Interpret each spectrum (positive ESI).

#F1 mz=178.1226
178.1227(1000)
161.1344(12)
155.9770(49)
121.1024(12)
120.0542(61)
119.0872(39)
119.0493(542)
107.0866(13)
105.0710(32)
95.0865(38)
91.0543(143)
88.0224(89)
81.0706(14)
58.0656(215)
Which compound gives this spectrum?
The ion is C11H16NO+. Estimated probability 1.00. tR 5.0 min.
Ranked candidates for C11H16NO [M]+: (3-formylphenyl)methyl-trimethylazanium, C[N+](C)(C)Cc1cccc(C=O)c1 28%; (2-formylphenyl)methyl-trimethylazanium, C[N+](C)(C)Cc1ccccc1C=O 27%; trimethyl(phenacyl)azanium, C[N+](C)(C)CC(=O)c1ccccc1 16%; (4-formylphenyl)methyl-trimethylazanium, C[N+](C)(C)Cc1ccc(C=O)cc1 4%; something else 25%
Annotated peaks: 58.0656 = C3H8N+; 91.0543 = C7H7+ (loss of C4H9NO); 95.0865 = C7H11+ (loss of C4H5NO); 105.0710 = C8H9+ (loss of C3H7NO); 119.0493 = C8H7O+ (loss of C3H9N); 178.1227 = C11H16NO+ precursor

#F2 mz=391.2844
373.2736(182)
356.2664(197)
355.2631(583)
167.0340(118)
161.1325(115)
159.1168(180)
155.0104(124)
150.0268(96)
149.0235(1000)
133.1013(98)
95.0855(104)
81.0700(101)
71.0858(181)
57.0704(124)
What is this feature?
The ion is C24H39O4+. Likely class: Steroids and steroid derivatives. Estimated probability 1.00. tR 4.5 min.
Annotated peaks: 57.0704 = C4H9+; 71.0858 = C5H11+; 81.0700 = C6H9+; 95.0855 = C7H11+; 133.1013 = C10H13+; 149.0235 = C8H5O3+; 159.1168 = C12H15+; 161.1325 = C12H17+; 167.0340 = C8H7O4+; 355.2631 = C24H35O2+ (loss of 2 H2O); 373.2736 = C24H37O3+ (loss of H2O)

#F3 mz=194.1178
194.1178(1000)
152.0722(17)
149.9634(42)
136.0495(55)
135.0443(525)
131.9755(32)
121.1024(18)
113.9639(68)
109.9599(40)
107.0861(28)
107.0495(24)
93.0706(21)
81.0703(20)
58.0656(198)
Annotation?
The ion is C11H16NO2+. Estimated probability 1.00. tR 4.5 min.
Ranked candidates for C11H16NO2 [M]+: (4-carboxyphenyl)methyl-trimethylazanium, C[N+](C)(C)Cc1ccc(C(=O)O)cc1 30%; something else 70%
Annotated peaks: 58.0656 = C3H8N+; 93.0706 = C7H9+; 107.0495 = C7H7O+ (loss of C4H9NO); 107.0861 = C8H11+ (loss of C3H5NO2); 135.0443 = C8H7O2+ (loss of C3H9N); 194.1178 = C11H16NO2+ precursor

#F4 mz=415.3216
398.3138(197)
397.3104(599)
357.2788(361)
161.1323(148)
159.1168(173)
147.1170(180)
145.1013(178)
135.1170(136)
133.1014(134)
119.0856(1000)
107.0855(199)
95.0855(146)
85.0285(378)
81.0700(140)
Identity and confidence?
The ion is C27H43O3+. Likely class: Steroids and steroid derivatives. Estimated probability 1.00. tR 5.0 min.
Annotated peaks: 81.0700 = C6H9+; 85.0285 = C4H5O2+; 95.0855 = C7H11+; 107.0855 = C8H11+; 119.0856 = C9H11+; 133.1014 = C10H13+; 135.1170 = C10H15+; 145.1013 = C11H13+; 147.1170 = C11H15+; 159.1168 = C12H15+; 161.1323 = C12H17+; 357.2788 = C24H37O2+ (loss of C3H6O); 397.3104 = C27H41O2+ (loss of H2O)

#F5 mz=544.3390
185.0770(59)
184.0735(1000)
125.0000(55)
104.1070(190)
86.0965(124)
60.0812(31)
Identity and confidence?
lysophosphatidylcholine; LPC 20:4; C28H50NO7P; [M+H]+. tR 5.1 min.
Annotated peaks: 86.0965 = C5H12N+; 104.1070 = C5H14NO+; 125.0000 = C2H6O4P+; 184.0735 = C5H15NO4P+

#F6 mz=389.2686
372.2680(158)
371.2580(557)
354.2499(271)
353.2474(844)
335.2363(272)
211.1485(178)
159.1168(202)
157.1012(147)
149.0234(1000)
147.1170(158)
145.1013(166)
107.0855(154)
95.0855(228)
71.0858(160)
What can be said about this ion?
The ion is C24H37O4+. Likely class: Steroids and steroid derivatives. May be an in-source fragment. Estimated probability 1.00. tR 3.6 min.
Annotated peaks: 71.0858 = C5H11+; 95.0855 = C7H11+; 107.0855 = C8H11+; 145.1013 = C11H13+; 147.1170 = C11H15+; 149.0234 = C8H5O3+; 157.1012 = C12H13+; 159.1168 = C12H15+; 211.1485 = C16H19+; 335.2363 = C24H31O+ (loss of 3 H2O); 353.2474 = C24H33O2+ (loss of 2 H2O); 371.2580 = C24H35O3+ (loss of H2O); 372.2680 = C24H36O3+•

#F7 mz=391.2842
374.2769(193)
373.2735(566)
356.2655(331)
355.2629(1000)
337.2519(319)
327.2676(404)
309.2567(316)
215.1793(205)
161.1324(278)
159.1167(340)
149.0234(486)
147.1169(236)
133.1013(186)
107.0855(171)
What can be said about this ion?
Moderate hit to 12-Ketolithocholic acid, CC(CCC(=O)O)C1CCC2C3CCC4CC(O)CCC4(C)C3CC(=O)C12C; C24H38O4 as [M+H]+. The formula is firmer than the structure. Compound class: Steroids and steroid derivatives. tR 4.6 min.
Annotated peaks: 107.0855 = C8H11+; 133.1013 = C10H13+; 147.1169 = C11H15+; 159.1167 = C12H15+; 161.1324 = C12H17+; 215.1793 = C16H23+; 309.2567 = C23H33+ (loss of CH6O4); 327.2676 = C23H35O+ (loss of CH2O2 + H2O); 337.2519 = C24H33O+ (loss of 3 H2O); 355.2629 = C24H35O2+ (loss of 2 H2O); 373.2735 = C24H37O3+ (loss of H2O)

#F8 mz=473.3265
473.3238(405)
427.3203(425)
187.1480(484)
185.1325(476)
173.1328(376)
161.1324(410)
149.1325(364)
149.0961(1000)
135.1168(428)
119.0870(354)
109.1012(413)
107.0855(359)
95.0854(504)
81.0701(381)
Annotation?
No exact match. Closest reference: Platanic acid, CC(=O)C1CCC2(C(=O)O)CCC3(C)C(CCC4C5(C)CCC(O)C(C)(C)C5CCC43C)C12 ([M+H]+ 459.3469), shifted by +13.9793 (+O -H2). So [M+H]+ of C29H44O5. The link is tentative. tR 4.7 min.
Annotated peaks: 81.0701 = C6H9+; 95.0854 = C7H11+; 107.0855 = C8H11+; 109.1012 = C8H13+; 135.1168 = C10H15+; 149.0961 = C10H13O+; 149.1325 = C11H17+; 161.1324 = C12H17+; 173.1328 = C13H17+; 185.1325 = C14H17+; 187.1480 = C14H19+; 427.3203 = C28H43O3+ (loss of CH2O2); 473.3238 = C29H45O5+ precursor

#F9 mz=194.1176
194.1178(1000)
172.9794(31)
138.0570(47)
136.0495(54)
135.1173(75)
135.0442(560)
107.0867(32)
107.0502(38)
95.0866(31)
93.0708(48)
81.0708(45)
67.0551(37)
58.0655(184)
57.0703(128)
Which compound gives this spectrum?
The ion is C11H16NO2+. Estimated probability 1.00. tR 4.2 min.
Ranked candidates for C11H16NO2 [M]+: (4-carboxyphenyl)methyl-trimethylazanium, C[N+](C)(C)Cc1ccc(C(=O)O)cc1 30%; something else 70%
Annotated peaks: 57.0703 = C4H9+; 58.0655 = C3H8N+; 67.0551 = C5H7+; 81.0708 = C6H9+; 93.0708 = C7H9+; 95.0866 = C7H11+ (loss of C4H5NO2); 107.0502 = C7H7O+ (loss of C4H9NO); 107.0867 = C8H11+ (loss of C3H5NO2); 135.0442 = C8H7O2+ (loss of C3H9N); 135.1173 = C10H15+ (loss of CHNO2); 194.1178 = C11H16NO2+ precursor

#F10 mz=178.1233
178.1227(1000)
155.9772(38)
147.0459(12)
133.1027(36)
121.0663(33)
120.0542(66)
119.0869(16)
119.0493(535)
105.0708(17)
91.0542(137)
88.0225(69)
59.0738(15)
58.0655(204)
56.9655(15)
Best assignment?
The ion is C11H16NO+. Estimated probability 1.00. tR 4.2 min.
Ranked candidates for C11H16NO [M]+: (3-formylphenyl)methyl-trimethylazanium, C[N+](C)(C)Cc1cccc(C=O)c1 28%; (2-formylphenyl)methyl-trimethylazanium, C[N+](C)(C)Cc1ccccc1C=O 27%; trimethyl(phenacyl)azanium, C[N+](C)(C)CC(=O)c1ccccc1 16%; (4-formylphenyl)methyl-trimethylazanium, C[N+](C)(C)Cc1ccc(C=O)cc1 4%; something else 25%
Annotated peaks: 58.0655 = C3H8N+; 91.0542 = C7H7+ (loss of C4H9NO); 119.0493 = C8H7O+ (loss of C3H9N); 178.1227 = C11H16NO+ precursor

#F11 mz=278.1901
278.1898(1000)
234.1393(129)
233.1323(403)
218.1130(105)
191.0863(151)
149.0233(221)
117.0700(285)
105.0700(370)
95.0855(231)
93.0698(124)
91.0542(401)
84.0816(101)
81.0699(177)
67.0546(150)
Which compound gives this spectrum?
The ion is C20H24N+. Likely class: Dibenzocycloheptenes. Estimated probability 1.00. tR 4.3 min.
Annotated peaks: 67.0546 = C5H7+; 81.0699 = C6H9+; 84.0816 = C5H10N+; 91.0542 = C7H7+; 93.0698 = C7H9+; 95.0855 = C7H11+; 105.0700 = C8H9+; 117.0700 = C9H9+; 191.0863 = C15H11+ (loss of C5H13N); 233.1323 = C18H17+ (loss of C2H7N); 234.1393 = C18H18+•; 278.1898 = C20H24N+ precursor

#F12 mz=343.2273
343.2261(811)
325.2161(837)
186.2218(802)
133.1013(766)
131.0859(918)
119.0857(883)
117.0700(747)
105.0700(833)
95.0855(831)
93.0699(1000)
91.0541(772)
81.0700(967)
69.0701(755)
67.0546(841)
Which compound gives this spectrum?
The ion is C22H31O3+. Estimated probability 1.00. tR 5.1 min.
Annotated peaks: 67.0546 = C5H7+; 69.0701 = C5H9+; 81.0700 = C6H9+; 91.0541 = C7H7+; 93.0699 = C7H9+; 95.0855 = C7H11+; 105.0700 = C8H9+; 117.0700 = C9H9+; 119.0857 = C9H11+; 131.0859 = C10H11+; 133.1013 = C10H13+; 325.2161 = C22H29O2+ (loss of H2O); 343.2261 = C22H31O3+ precursor

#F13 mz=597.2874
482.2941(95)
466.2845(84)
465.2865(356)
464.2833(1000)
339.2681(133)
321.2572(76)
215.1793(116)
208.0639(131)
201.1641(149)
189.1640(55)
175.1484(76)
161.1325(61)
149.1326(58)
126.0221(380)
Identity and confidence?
Taurochenodeoxycholic acid 3-sulfate, CC(CCC(=O)NCCS(=O)(=O)O)C1CCC2C3C(O)CC4CC(OS(=O)(=O)O)CCC4(C)C3CCC12C or a close isomer (C26H45NO9S2, [M+NH4]+). Likely class: Steroids and steroid derivatives. Estimated probability 0.91. tR 4.0 min.
Ranked candidates for C26H45NO9S2 [M+NH4]+: Taurochenodeoxycholic acid 3-sulfate, CC(CCC(=O)NCCS(=O)(=O)O)C1CCC2C3C(O)CC4CC(OS(=O)(=O)O)CCC4(C)C3CCC12C 38%; Taurochenodeoxycholic acid 7-sulfate, CC(CCC(=O)NCCS(=O)(=O)O)C1CCC2C3C(OS(=O)(=O)O)CC4CC(O)CCC4(C)C3CCC12C 12%; taurodeoxycholic acid 3-sulfate, CC(CCC(=O)NCCS(=O)(=O)O)C1CCC2C3CCC4CC(OS(=O)(=O)O)CCC4(C)C3CC(O)C12C 9%; something else 41%
Annotated peaks: 126.0221 = C2H8NO3S+; 149.1326 = C11H17+; 161.1325 = C12H17+; 175.1484 = C13H19+; 189.1640 = C14H21+; 201.1641 = C15H21+; 208.0639 = C7H14NO4S+; 215.1793 = C16H23+; 339.2681 = C24H35O+; 466.2845 = C22H44NO7S+; 482.2941 = C23H48NO5S2+

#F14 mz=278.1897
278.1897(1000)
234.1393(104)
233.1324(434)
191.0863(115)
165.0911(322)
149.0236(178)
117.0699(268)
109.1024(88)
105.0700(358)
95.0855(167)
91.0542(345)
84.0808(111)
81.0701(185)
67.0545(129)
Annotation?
The ion is C20H24N+. Likely class: Dibenzocycloheptenes. Estimated probability 0.95. tR 4.1 min.
Annotated peaks: 67.0545 = C5H7+; 81.0701 = C6H9+; 84.0808 = C5H10N+; 91.0542 = C7H7+; 95.0855 = C7H11+; 105.0700 = C8H9+; 109.1024 = C8H13+; 117.0699 = C9H9+; 191.0863 = C15H11+ (loss of C5H13N); 233.1324 = C18H17+ (loss of C2H7N); 234.1393 = C18H18+•; 278.1897 = C20H24N+ precursor

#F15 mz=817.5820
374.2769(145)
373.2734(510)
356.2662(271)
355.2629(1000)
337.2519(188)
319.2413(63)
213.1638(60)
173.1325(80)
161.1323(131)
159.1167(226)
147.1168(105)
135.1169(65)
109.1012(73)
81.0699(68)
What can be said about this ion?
The ion is C48H81O10+. Likely class: Steroids and steroid derivatives. Estimated probability 1.00. tR 4.0 min.
Ranked candidates for C24H40O5 [2M+H]+: Muricholic acid, CC(CCC(=O)O)C1CCC2C3C(O)C(O)C4CC(O)CCC4(C)C3CCC12C 30%; something else 70%
Annotated peaks: 81.0699 = C6H9+; 109.1012 = C8H13+; 135.1169 = C10H15+; 147.1168 = C11H15+; 159.1167 = C12H15+; 161.1323 = C12H17+; 173.1325 = C13H17+; 213.1638 = C16H21+; 319.2413 = C24H31+; 337.2519 = C24H33O+; 355.2629 = C24H35O2+; 373.2734 = C24H37O3+

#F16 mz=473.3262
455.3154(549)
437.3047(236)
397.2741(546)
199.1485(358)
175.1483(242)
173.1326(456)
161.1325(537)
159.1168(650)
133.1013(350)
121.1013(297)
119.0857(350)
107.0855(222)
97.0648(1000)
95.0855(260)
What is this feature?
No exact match. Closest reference: Asiatic Acid, CC1CCC2(C(=O)O)CCC3(C)C(=CCC4C5(C)CC(O)C(O)C(C)(CO)C5CCC43C)C2C1C ([M+H-H2O]+ 471.3469), shifted by +1.9793 (+O -CH2). That gives C29H45O5+. The formula is firmer than the structure. tR 4.2 min.
Annotated peaks: 95.0855 = C7H11+; 97.0648 = C6H9O+; 107.0855 = C8H11+; 119.0857 = C9H11+; 121.1013 = C9H13+; 133.1013 = C10H13+; 159.1168 = C12H15+; 161.1325 = C12H17+; 173.1326 = C13H17+; 175.1483 = C13H19+; 199.1485 = C15H19+; 437.3047 = C29H41O3+ (loss of 2 H2O); 455.3154 = C29H43O4+ (loss of H2O)

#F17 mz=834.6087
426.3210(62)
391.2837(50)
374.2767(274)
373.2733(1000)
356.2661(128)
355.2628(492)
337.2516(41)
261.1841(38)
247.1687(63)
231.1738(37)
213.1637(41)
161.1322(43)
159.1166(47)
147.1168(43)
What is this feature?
The ion is C48H84NO10+. Estimated probability 0.95. tR 4.3 min.
Annotated peaks: 147.1168 = C11H15+; 159.1166 = C12H15+; 161.1322 = C12H17+; 213.1637 = C16H21+; 247.1687 = C16H23O2+; 337.2516 = C24H33O+; 355.2628 = C24H35O2+; 373.2733 = C24H37O3+; 391.2837 = C24H39O4+; 426.3210 = C24H44NO5+

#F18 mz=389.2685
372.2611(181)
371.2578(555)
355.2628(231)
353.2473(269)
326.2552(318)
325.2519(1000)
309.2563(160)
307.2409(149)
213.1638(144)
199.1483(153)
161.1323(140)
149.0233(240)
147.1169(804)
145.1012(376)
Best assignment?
The ion is C24H37O4+. Likely class: Steroids and steroid derivatives. Estimated probability 1.00. tR 4.9 min.
Annotated peaks: 145.1012 = C11H13+; 147.1169 = C11H15+; 149.0233 = C8H5O3+; 161.1323 = C12H17+; 199.1483 = C15H19+; 213.1638 = C16H21+; 307.2409 = C23H31+ (loss of CH6O4); 309.2563 = C23H33+ (loss of CH4O4); 325.2519 = C23H33O+ (loss of CH2O2 + H2O); 353.2473 = C24H33O2+ (loss of 2 H2O); 371.2578 = C24H35O3+ (loss of H2O)

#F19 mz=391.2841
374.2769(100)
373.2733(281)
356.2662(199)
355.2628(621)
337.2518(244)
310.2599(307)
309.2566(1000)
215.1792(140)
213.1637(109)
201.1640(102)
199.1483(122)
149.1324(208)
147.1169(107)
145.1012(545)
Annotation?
12-Ketolithocholic acid, C24H38O4, [M+H]+, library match (level 2). SMILES CC(CCC(=O)O)C1CCC2C3CCC4CC(O)CCC4(C)C3CC(=O)C12C. Compound class: Lipids and lipid-like molecules / Steroids and steroid derivatives. tR 4.8 min.
Annotated peaks: 145.1012 = C11H13+; 147.1169 = C11H15+; 149.1324 = C11H17+; 199.1483 = C15H19+; 201.1640 = C15H21+; 213.1637 = C16H21+; 215.1792 = C16H23+; 309.2566 = C23H33+ (loss of CH6O4); 337.2518 = C24H33O+ (loss of 3 H2O); 355.2628 = C24H35O2+ (loss of 2 H2O); 373.2733 = C24H37O3+ (loss of H2O)

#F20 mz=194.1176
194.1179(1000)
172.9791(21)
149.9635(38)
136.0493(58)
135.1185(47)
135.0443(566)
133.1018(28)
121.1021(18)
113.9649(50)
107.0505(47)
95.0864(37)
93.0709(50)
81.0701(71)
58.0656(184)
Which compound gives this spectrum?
The ion is C11H16NO2+. Estimated probability 1.00. tR 3.7 min.
Ranked candidates for C11H16NO2 [M]+: (4-carboxyphenyl)methyl-trimethylazanium, C[N+](C)(C)Cc1ccc(C(=O)O)cc1 30%; something else 70%
Annotated peaks: 58.0656 = C3H8N+; 81.0701 = C6H9+; 93.0709 = C7H9+; 95.0864 = C7H11+ (loss of C4H5NO2); 133.1018 = C10H13+ (loss of CH3NO2); 135.0443 = C8H7O2+ (loss of C3H9N); 194.1179 = C11H16NO2+ precursor

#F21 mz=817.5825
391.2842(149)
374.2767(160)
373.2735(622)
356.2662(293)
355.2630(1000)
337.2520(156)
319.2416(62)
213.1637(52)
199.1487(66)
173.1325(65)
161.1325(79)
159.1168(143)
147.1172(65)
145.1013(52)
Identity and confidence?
The ion is C48H81O10+. Likely class: Steroids and steroid derivatives. Estimated probability 1.00. tR 4.2 min.
Ranked candidates for C24H40O5 [2M+H]+: cholic acid, CC(CCC(=O)O)C1CCC2C3C(O)CC4CC(O)CCC4(C)C3CC(O)C12C 30%; something else 70%
Annotated peaks: 145.1013 = C11H13+; 147.1172 = C11H15+; 159.1168 = C12H15+; 161.1325 = C12H17+; 173.1325 = C13H17+; 199.1487 = C15H19+; 213.1637 = C16H21+; 319.2416 = C24H31+; 337.2520 = C24H33O+; 355.2630 = C24H35O2+; 373.2735 = C24H37O3+; 391.2842 = C24H39O4+

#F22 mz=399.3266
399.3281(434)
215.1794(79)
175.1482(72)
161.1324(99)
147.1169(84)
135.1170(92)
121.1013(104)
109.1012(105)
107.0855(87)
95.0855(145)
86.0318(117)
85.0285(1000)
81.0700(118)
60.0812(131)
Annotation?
The ion is C27H43O2+. Likely class: Steroids and steroid derivatives. Estimated probability 0.98. tR 5.1 min.
Annotated peaks: 81.0700 = C6H9+; 85.0285 = C4H5O2+; 95.0855 = C7H11+; 107.0855 = C8H11+; 109.1012 = C8H13+; 121.1013 = C9H13+; 135.1170 = C10H15+; 147.1169 = C11H15+; 161.1324 = C12H17+; 175.1482 = C13H19+; 215.1794 = C16H23+; 399.3281 = C27H43O2+ precursor

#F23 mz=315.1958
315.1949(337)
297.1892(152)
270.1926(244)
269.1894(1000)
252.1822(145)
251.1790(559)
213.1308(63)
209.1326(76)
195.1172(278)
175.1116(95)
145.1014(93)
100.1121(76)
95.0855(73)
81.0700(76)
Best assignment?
The ion is C20H27O3+. Likely class: Prenol lipids. Estimated probability 1.00. tR 3.8 min.
Annotated peaks: 81.0700 = C6H9+; 95.0855 = C7H11+; 145.1014 = C11H13+; 175.1116 = C12H15O+; 195.1172 = C15H15+; 209.1326 = C16H17+; 251.1790 = C19H23+ (loss of CH2O2 + H2O); 269.1894 = C19H25O+ (loss of CH2O2); 315.1949 = C20H27O3+ precursor

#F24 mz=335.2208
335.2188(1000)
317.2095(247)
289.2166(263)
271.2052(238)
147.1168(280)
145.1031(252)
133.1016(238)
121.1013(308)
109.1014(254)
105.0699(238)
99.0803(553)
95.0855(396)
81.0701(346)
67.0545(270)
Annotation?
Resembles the [M+H-2H2O]+ spectrum of FA 18:2;O3 (m/z 293.2111); the precursor differs by +C2H2O. That gives C20H31O4+. The scaffold is a hypothesis. tR 4.6 min.
Annotated peaks: 67.0545 = C5H7+; 81.0701 = C6H9+; 95.0855 = C7H11+; 105.0699 = C8H9+; 109.1014 = C8H13+; 121.1013 = C9H13+; 133.1016 = C10H13+; 147.1168 = C11H15+; 271.2052 = C19H27O+ (loss of CH2O2 + H2O); 289.2166 = C19H29O2+ (loss of CH2O2); 317.2095 = C20H29O3+ (loss of H2O); 335.2188 = C20H31O4+ precursor

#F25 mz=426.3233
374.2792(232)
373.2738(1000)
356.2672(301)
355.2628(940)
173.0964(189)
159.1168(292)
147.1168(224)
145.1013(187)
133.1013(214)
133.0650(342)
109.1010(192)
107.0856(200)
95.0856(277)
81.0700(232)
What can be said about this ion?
Formula C24H40O5, ion [M+NH4]+. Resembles cholic acid (CC(CCC(=O)O)C1CCC2C3C(O)CC4CC(O)CCC4(C)C3CC(O)C12C) but not peak for peak; possibly an isomer. Belongs to Steroids and steroid derivatives. tR 4.6 min.
Annotated peaks: 81.0700 = C6H9+; 95.0856 = C7H11+; 107.0856 = C8H11+; 109.1010 = C8H13+; 133.1013 = C10H13+; 145.1013 = C11H13+; 147.1168 = C11H15+; 159.1168 = C12H15+; 355.2628 = C24H35O2+ (loss of H9NO3); 373.2738 = C24H37O3+ (loss of 2 H2O + NH3)

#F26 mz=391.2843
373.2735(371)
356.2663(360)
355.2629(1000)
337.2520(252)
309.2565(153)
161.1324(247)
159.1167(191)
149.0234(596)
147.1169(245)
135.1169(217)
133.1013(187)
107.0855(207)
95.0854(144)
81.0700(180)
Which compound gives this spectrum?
The ion is C24H39O4+. Likely class: Steroids and steroid derivatives. Estimated probability 1.00. tR 3.8 min.
Annotated peaks: 81.0700 = C6H9+; 95.0854 = C7H11+; 107.0855 = C8H11+; 133.1013 = C10H13+; 135.1169 = C10H15+; 147.1169 = C11H15+; 149.0234 = C8H5O3+; 159.1167 = C12H15+; 161.1324 = C12H17+; 309.2565 = C23H33+ (loss of CH6O4); 337.2520 = C24H33O+ (loss of 3 H2O); 355.2629 = C24H35O2+ (loss of 2 H2O); 373.2735 = C24H37O3+ (loss of H2O)

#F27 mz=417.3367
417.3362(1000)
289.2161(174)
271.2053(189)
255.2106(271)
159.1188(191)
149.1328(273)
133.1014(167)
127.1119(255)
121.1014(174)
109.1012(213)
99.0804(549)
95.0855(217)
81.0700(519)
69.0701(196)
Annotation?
The ion is C27H45O3+. Likely class: Steroids and steroid derivatives. Estimated probability 1.00. tR 3.7 min.
Annotated peaks: 69.0701 = C5H9+; 81.0700 = C6H9+; 95.0855 = C7H11+; 99.0804 = C6H11O+; 109.1012 = C8H13+; 121.1014 = C9H13+; 127.1119 = C8H15O+; 133.1014 = C10H13+; 149.1328 = C11H17+; 255.2106 = C19H27+; 271.2053 = C19H27O+; 289.2161 = C19H29O2+; 417.3362 = C27H45O3+ precursor

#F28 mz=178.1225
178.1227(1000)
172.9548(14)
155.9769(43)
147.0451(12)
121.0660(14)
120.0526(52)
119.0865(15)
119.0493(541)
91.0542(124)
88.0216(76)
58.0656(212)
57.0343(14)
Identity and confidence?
The ion is C11H16NO+. Estimated probability 1.00. tR 4.6 min.
Ranked candidates for C11H16NO [M]+: (3-formylphenyl)methyl-trimethylazanium, C[N+](C)(C)Cc1cccc(C=O)c1 28%; (2-formylphenyl)methyl-trimethylazanium, C[N+](C)(C)Cc1ccccc1C=O 27%; trimethyl(phenacyl)azanium, C[N+](C)(C)CC(=O)c1ccccc1 16%; (4-formylphenyl)methyl-trimethylazanium, C[N+](C)(C)Cc1ccc(C=O)cc1 4%; something else 25%
Annotated peaks: 58.0656 = C3H8N+; 91.0542 = C7H7+ (loss of C4H9NO); 119.0493 = C8H7O+ (loss of C3H9N); 178.1227 = C11H16NO+ precursor

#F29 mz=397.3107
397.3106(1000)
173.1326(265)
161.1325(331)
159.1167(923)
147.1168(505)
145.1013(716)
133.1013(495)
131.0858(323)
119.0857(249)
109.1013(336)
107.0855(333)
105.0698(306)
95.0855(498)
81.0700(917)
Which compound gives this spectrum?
The ion is C27H41O2+. Likely class: Steroids and steroid derivatives. Estimated probability 1.00. tR 4.7 min.
Annotated peaks: 81.0700 = C6H9+; 95.0855 = C7H11+; 105.0698 = C8H9+; 107.0855 = C8H11+; 109.1013 = C8H13+; 119.0857 = C9H11+; 131.0858 = C10H11+; 133.1013 = C10H13+; 145.1013 = C11H13+; 147.1168 = C11H15+; 159.1167 = C12H15+; 161.1325 = C12H17+; 173.1326 = C13H17+; 397.3106 = C27H41O2+ precursor

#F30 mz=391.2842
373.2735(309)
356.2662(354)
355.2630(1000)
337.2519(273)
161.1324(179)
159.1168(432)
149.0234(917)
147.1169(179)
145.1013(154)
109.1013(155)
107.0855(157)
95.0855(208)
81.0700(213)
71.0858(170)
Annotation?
The ion is C24H39O4+. Likely class: Steroids and steroid derivatives. Estimated probability 1.00. tR 4.2 min.
Annotated peaks: 71.0858 = C5H11+; 81.0700 = C6H9+; 95.0855 = C7H11+; 107.0855 = C8H11+; 109.1013 = C8H13+; 145.1013 = C11H13+; 147.1169 = C11H15+; 149.0234 = C8H5O3+; 159.1168 = C12H15+; 161.1324 = C12H17+; 337.2519 = C24H33O+ (loss of 3 H2O); 355.2630 = C24H35O2+ (loss of 2 H2O); 373.2735 = C24H37O3+ (loss of H2O)

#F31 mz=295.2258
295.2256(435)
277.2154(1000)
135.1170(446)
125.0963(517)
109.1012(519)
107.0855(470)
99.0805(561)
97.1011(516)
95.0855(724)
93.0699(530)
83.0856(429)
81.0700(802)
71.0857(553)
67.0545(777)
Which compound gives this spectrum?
The ion is C18H31O3+. Estimated probability 1.00. tR 4.9 min.
Annotated peaks: 67.0545 = C5H7+; 71.0857 = C5H11+; 81.0700 = C6H9+; 83.0856 = C6H11+; 93.0699 = C7H9+; 95.0855 = C7H11+; 97.1011 = C7H13+; 99.0805 = C6H11O+; 107.0855 = C8H11+; 109.1012 = C8H13+; 125.0963 = C8H13O+; 135.1170 = C10H15+; 277.2154 = C18H29O2+ (loss of H2O); 295.2256 = C18H31O3+ precursor

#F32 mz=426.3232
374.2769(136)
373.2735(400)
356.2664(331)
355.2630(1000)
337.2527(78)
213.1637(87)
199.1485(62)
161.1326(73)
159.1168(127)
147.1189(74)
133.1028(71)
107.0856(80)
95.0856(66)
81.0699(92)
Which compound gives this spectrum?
cholic acid, CC(CCC(=O)O)C1CCC2C3C(O)CC4CC(O)CCC4(C)C3CC(O)C12C or a close isomer (C24H40O5, [M+NH4]+). Likely class: Steroids and steroid derivatives. Estimated probability 0.98. tR 3.8 min.
Ranked candidates for C24H40O5 [M+NH4]+: cholic acid, CC(CCC(=O)O)C1CCC2C3C(O)CC4CC(O)CCC4(C)C3CC(O)C12C 45%; Muricholic acid, CC(CCC(=O)O)C1CCC2C3C(O)C(O)C4CC(O)CCC4(C)C3CCC12C 10%; CC(CCC(=O)O)C1C(O)CC2C3C(O)CC4CCCCC4(C)C3CC(O)C21C 7%; CC(CCC(=O)O)C1CC(O)C2C3CCC4CC(O)CCC4(C)C3C(O)CC12C 5%; 1,3,12-Trihydroxycholan-24-oic acid, CC(CCC(=O)O)C1CCC2C3CCC4CC(O)CC(O)C4(C)C3CC(O)C12C 4%; something else 29%
Annotated peaks: 81.0699 = C6H9+; 95.0856 = C7H11+; 107.0856 = C8H11+; 159.1168 = C12H15+; 161.1326 = C12H17+; 199.1485 = C15H19+; 213.1637 = C16H21+; 337.2527 = C24H33O+ (loss of H11NO4); 355.2630 = C24H35O2+ (loss of H9NO3); 373.2735 = C24H37O3+ (loss of 2 H2O + NH3)

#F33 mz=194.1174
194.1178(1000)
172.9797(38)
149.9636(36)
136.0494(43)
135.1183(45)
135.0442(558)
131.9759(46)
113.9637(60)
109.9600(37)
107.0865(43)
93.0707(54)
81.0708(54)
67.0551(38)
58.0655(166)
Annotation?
The ion is C11H16NO2+. Estimated probability 1.00. tR 4.9 min.
Ranked candidates for C11H16NO2 [M]+: (4-carboxyphenyl)methyl-trimethylazanium, C[N+](C)(C)Cc1ccc(C(=O)O)cc1 30%; something else 70%
Annotated peaks: 58.0655 = C3H8N+; 67.0551 = C5H7+; 81.0708 = C6H9+; 93.0707 = C7H9+; 107.0865 = C8H11+ (loss of C3H5NO2); 135.0442 = C8H7O2+ (loss of C3H9N); 194.1178 = C11H16NO2+ precursor

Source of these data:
Sample origin: Mus musculus
Mass spectrometer: Q-Exactive
Preparation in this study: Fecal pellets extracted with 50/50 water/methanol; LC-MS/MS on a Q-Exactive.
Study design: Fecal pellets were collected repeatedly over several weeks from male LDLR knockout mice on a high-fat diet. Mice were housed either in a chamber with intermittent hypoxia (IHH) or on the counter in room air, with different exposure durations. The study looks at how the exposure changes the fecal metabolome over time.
Run details: medium: high-fat diet; time: collection 9; cage: 12; genotype: LDLR knockout; setting: On counter; extract: 50/50 water/methanol; material: feces; dose: 4 weeks; latitude and longitude as deposited: 32.84 N, 117.26 W; treatment: room air control
Title: Mouse Fecal Metabolites
Accession: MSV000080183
